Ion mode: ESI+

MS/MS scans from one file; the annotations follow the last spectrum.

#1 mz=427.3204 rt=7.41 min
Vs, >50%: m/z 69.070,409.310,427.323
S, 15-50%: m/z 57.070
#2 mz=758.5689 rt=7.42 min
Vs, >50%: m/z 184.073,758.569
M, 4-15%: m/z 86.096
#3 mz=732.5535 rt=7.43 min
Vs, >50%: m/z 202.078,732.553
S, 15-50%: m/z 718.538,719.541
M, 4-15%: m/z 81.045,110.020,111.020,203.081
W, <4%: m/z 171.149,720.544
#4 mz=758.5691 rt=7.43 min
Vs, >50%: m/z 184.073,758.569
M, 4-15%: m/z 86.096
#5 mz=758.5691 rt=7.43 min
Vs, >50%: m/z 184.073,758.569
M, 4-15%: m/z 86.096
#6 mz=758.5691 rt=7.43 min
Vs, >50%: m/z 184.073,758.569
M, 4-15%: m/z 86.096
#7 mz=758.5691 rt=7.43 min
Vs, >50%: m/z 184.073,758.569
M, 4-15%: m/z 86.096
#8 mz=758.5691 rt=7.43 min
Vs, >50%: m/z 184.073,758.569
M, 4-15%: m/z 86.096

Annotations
1 (427.3204): Composition C28H43O3+; not identified further.
Annotated peaks: 427.323 C28H43O3+ precursor | 409.310 C28H41O2+ (loss of H2O) | 69.070 C5H9+ | 57.070 C4H9+
2 (758.5689): [M+H]+ of PC 34:2, C42H80NO8P.
Annotated peaks: 758.569 C42H81NO8P+ precursor | 184.073 C5H15NO4P+ | 86.096 C5H12N+
3 (732.5535): Not annotated.
4 (758.5691): [M+H]+ of PC 34:2, C42H80NO8P.
Annotated peaks: 758.569 C42H81NO8P+ precursor | 184.073 C5H15NO4P+ | 86.096 C5H12N+
5 (758.5691): [M+H]+ of PC 34:2, C42H80NO8P. (p = 0.99).
Annotated peaks: 758.569 C42H81NO8P+ precursor | 184.073 C5H15NO4P+ | 86.096 C5H12N+
6 (758.5691): [M+H]+ of PC 34:2, C42H80NO8P. (p = 0.99).
Annotated peaks: 758.569 C42H81NO8P+ precursor | 184.073 C5H15NO4P+ | 86.096 C5H12N+
7 (758.5691): [M+H]+ of PC 34:2, C42H80NO8P.
Annotated peaks: 758.569 C42H81NO8P+ precursor | 184.073 C5H15NO4P+ | 86.096 C5H12N+
8 (758.5691): [M+H]+ of PC 34:2, C42H80NO8P. (p = 0.99).
Annotated peaks: 758.569 C42H81NO8P+ precursor | 184.073 C5H15NO4P+ | 86.096 C5H12N+
